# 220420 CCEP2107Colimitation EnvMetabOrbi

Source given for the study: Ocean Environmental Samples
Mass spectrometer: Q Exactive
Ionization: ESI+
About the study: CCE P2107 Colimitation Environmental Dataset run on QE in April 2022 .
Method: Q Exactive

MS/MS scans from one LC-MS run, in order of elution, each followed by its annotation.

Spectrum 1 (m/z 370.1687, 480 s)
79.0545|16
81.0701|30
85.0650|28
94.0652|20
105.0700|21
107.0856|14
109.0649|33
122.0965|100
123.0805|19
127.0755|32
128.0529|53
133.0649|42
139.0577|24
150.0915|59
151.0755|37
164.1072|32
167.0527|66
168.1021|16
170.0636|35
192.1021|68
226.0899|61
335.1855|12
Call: Likely formula C18H27NO5S ([M+H]+, ion C18H28NO5S+).
Peak assignments: 226.0899 C11H16NO2S+; 192.1021 C11H14NO2+; 170.0636 C8H12NOS+; 168.1021 C9H14NO2+; 167.0527 C9H11OS+; 164.1072 C10H14NO+; 151.0755 C9H11O2+; 150.0915 C9H12NO+; 139.0577 C8H11S+; 133.0649 C9H9O+; 128.0529 C6H10NS+; 127.0755 C7H11O2+; 123.0805 C8H11O+; 122.0965 C8H12N+; 109.0649 C7H9O+; 107.0856 C8H11+; 105.0700 C8H9+; 94.0652 C6H8N+; 85.0650 C5H9O+; 81.0701 C6H9+; 79.0545 C6H7+

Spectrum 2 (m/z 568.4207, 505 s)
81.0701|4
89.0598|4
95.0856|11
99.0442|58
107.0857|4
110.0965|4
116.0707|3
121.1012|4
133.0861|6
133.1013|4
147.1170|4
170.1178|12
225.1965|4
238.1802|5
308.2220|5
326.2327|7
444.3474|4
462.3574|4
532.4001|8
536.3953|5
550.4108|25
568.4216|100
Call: Composition C32H58NO7+; not identified further.
Peak assignments: 568.4216 C32H58NO7+ (precursor); 550.4108 C32H56NO6+; 536.3953 C31H54NO6+; 532.4001 C32H54NO5+; 462.3574 C28H48NO4+; 326.2327 C18H32NO4+; 308.2220 C18H30NO3+; 238.1802 C14H24NO2+; 170.1178 C9H16NO2+; 147.1170 C11H15+; 133.1013 C10H13+; 121.1012 C9H13+; 116.0707 C5H10NO2+; 110.0965 C7H12N+; 107.0857 C8H11+; 99.0442 C5H7O2+; 95.0856 C7H11+; 81.0701 C6H9+

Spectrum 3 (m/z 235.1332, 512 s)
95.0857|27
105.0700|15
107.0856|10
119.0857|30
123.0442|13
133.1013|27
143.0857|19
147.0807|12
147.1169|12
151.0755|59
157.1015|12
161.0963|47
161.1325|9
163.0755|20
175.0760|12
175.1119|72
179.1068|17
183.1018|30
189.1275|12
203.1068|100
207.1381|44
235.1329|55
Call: Level 3: related to the [M+H-2H2O]+ ion of a known compound, COC(=O)C1=CC(O)C23OC1CC2(C)CCC(C(C)C)O3, with -C2H2 (-26.0157 Da). That gives C14H19O3+. Treat the relationship as a lead only.
Peak assignments: 235.1329 C14H19O3+ (precursor); 207.1381 C13H19O2+; 203.1068 C13H15O2+; 175.1119 C12H15O+; 163.0755 C10H11O2+; 161.0963 C11H13O+; 157.1015 C12H13+; 151.0755 C9H11O2+; 147.1169 C11H15+; 147.0807 C10H11O+; 143.0857 C11H11+; 133.1013 C10H13+; 123.0442 C7H7O2+; 119.0857 C9H11+; 107.0856 C8H11+; 105.0700 C8H9+; 95.0857 C7H11+

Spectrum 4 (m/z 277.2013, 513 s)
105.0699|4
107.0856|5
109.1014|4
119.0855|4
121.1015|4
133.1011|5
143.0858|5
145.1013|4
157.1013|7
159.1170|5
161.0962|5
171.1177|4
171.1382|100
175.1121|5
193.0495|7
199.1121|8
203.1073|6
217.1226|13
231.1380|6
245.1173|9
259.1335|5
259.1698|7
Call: Likely formula C14H28O5 ([M+H]+, ion C14H29O5+).
Ranked candidates for C14H28O5 [M+H]+: 2-[2-(2-hydroxyethoxy)ethoxy]ethyl octanoate, CCCCCCCC(=O)OCCOCCOCCO, p=0.18; none of these, p=0.82
Peak assignments: 175.1121 C12H15O+; 171.1382 C10H19O2+; 161.0962 C11H13O+; 159.1170 C12H15+; 145.1013 C11H13+; 143.0858 C11H11+; 133.1011 C10H13+; 119.0855 C9H11+; 107.0856 C8H11+

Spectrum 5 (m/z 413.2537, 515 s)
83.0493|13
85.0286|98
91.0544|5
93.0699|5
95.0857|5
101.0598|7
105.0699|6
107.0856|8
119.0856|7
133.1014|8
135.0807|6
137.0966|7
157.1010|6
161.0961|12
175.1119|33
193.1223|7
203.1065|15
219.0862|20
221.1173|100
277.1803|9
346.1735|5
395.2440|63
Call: Tentative composition C22H37O7+.
Peak assignments: 395.2440 C22H35O6+; 277.1803 C17H25O3+; 221.1173 C13H17O3+; 219.0862 C9H15O6+; 203.1065 C13H15O2+; 193.1223 C12H17O2+; 175.1119 C12H15O+; 161.0961 C11H13O+; 157.1010 C12H13+; 137.0966 C9H13O+; 135.0807 C9H11O+; 133.1014 C10H13+; 119.0856 C9H11+; 107.0856 C8H11+; 105.0699 C8H9+; 101.0598 C5H9O2+; 95.0857 C7H11+; 93.0699 C7H9+; 91.0544 C7H7+; 85.0286 C4H5O2+; 83.0493 C5H7O+

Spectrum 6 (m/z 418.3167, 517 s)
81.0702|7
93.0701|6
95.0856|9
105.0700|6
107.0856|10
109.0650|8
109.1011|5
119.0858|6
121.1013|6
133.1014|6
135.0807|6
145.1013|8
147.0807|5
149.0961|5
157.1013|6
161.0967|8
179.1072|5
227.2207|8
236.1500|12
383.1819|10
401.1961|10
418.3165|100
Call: Level 3: LDGTS 12:0 | C22H43NO6 | [M+H]+. The spectrum gives chain length, not branching or attachment site.
Peak assignments: 418.3165 C22H44NO6+ (precursor); 236.1500 C10H22NO5+; 179.1072 C11H15O2+; 161.0967 C11H13O+; 157.1013 C12H13+; 149.0961 C10H13O+; 147.0807 C10H11O+; 145.1013 C11H13+; 135.0807 C9H11O+; 133.1014 C10H13+; 121.1013 C9H13+; 119.0858 C9H11+; 109.1011 C8H13+; 109.0650 C7H9O+; 107.0856 C8H11+; 105.0700 C8H9+; 95.0856 C7H11+; 93.0701 C7H9+; 81.0702 C6H9+

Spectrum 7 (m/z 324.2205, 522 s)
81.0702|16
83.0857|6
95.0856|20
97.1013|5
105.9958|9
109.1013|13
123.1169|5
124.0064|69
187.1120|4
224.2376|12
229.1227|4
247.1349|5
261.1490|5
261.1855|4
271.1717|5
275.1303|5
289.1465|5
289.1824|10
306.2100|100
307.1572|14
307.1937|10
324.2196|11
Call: Likely formula C15H33NO4S ([M+H]+, ion C15H34NO4S+). Likely class: Organic sulfonic acids and derivatives.
Ranked candidates for C15H33NO4S [M+H]+: CCCCCCCCCCCCC(O)C(N)CS(=O)(=O)O (in silico), p=0.13; CC(C)CCCCCCCCCC(O)C(N)CS(=O)(=O)O (in silico), p=0.03; none of these, p=0.84
Peak assignments: 324.2196 C15H34NO4S+ (precursor); 307.1937 C15H31O4S+; 306.2100 C15H32NO3S+; 224.2376 C15H30N+; 124.0064 C2H6NO3S+; 123.1169 C9H15+; 109.1013 C8H13+; 105.9958 C2H4NO2S+; 97.1013 C7H13+; 95.0856 C7H11+; 83.0857 C6H11+; 81.0702 C6H9+

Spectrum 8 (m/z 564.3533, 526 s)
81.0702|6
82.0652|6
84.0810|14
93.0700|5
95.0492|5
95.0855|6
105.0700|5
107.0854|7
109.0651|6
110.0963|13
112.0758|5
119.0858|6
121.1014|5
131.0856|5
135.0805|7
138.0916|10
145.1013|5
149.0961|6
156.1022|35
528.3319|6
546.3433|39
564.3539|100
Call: Composition C31H50NO8+; not identified further.
Peak assignments: 564.3539 C31H50NO8+ (precursor); 546.3433 C31H48NO7+; 528.3319 C31H46NO6+; 156.1022 C8H14NO2+; 149.0961 C10H13O+; 145.1013 C11H13+; 138.0916 C8H12NO+; 135.0805 C9H11O+; 131.0856 C10H11+; 121.1014 C9H13+; 119.0858 C9H11+; 112.0758 C6H10NO+; 110.0963 C7H12N+; 109.0651 C7H9O+; 107.0854 C8H11+; 105.0700 C8H9+; 95.0855 C7H11+; 95.0492 C6H7O+; 93.0700 C7H9+; 84.0810 C5H10N+; 82.0652 C5H8N+; 81.0702 C6H9+

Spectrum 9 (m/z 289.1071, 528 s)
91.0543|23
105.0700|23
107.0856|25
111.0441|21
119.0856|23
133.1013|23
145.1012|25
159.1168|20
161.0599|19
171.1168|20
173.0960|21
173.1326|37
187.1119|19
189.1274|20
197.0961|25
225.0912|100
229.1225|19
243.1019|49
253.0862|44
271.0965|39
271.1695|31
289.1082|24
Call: Composition C16H17O5+; not identified further.
Peak assignments: 289.1082 C16H17O5+ (precursor); 271.0965 C16H15O4+; 253.0862 C16H13O3+; 243.1019 C15H15O3+; 225.0912 C15H13O2+; 197.0961 C14H13O+; 189.1274 C13H17O+; 187.1119 C13H15O+; 173.1326 C13H17+; 173.0960 C12H13O+; 171.1168 C13H15+; 161.0599 C10H9O2+; 159.1168 C12H15+; 145.1012 C11H13+; 133.1013 C10H13+; 119.0856 C9H11+; 111.0441 C6H7O2+; 107.0856 C8H11+; 105.0700 C8H9+; 91.0543 C7H7+

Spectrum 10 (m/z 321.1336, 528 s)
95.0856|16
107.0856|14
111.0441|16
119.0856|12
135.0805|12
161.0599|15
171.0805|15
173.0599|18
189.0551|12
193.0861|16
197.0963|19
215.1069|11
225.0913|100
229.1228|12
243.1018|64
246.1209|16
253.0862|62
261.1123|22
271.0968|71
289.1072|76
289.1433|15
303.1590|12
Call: Likely formula C17H20O6 ([M+H]+, ion C17H21O6+).
Peak assignments: 289.1072 C16H17O5+; 271.0968 C16H15O4+; 261.1123 C15H17O4+; 253.0862 C16H13O3+; 243.1018 C15H15O3+; 229.1228 C15H17O2+; 225.0913 C15H13O2+; 215.1069 C14H15O2+; 197.0963 C14H13O+; 193.0861 C11H13O3+; 189.0551 C11H9O3+; 173.0599 C11H9O2+; 171.0805 C12H11O+; 161.0599 C10H9O2+; 135.0805 C9H11O+; 119.0856 C9H11+; 111.0441 C6H7O2+; 107.0856 C8H11+; 95.0856 C7H11+

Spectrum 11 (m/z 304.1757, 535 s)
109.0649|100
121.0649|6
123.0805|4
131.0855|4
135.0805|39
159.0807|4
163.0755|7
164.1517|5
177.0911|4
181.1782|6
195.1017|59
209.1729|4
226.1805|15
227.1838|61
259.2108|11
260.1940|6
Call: Likely formula C14H22O6 ([M+NH4]+, ion C14H26NO6+).
Peak assignments: 226.1805 C13H24NO2+; 195.1017 C11H15O3+; 177.0911 C11H13O2+; 163.0755 C10H11O2+; 135.0805 C9H11O+; 121.0649 C8H9O+; 109.0649 C7H9O+

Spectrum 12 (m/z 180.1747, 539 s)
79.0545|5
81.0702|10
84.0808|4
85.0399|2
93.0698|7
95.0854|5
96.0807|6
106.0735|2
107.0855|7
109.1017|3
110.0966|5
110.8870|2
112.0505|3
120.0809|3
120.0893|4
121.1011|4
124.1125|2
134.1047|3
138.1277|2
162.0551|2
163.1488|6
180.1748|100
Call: Composition C12H22N+; not identified further. May be an in-source fragment.
Peak assignments: 180.1748 C12H22N+ (precursor); 163.1488 C12H19+; 138.1277 C9H16N+; 124.1125 C8H14N+; 121.1011 C9H13+; 110.0966 C7H12N+; 109.1017 C8H13+; 107.0855 C8H11+; 96.0807 C6H10N+; 95.0854 C7H11+; 93.0698 C7H9+; 84.0808 C5H10N+; 81.0702 C6H9+; 79.0545 C6H7+
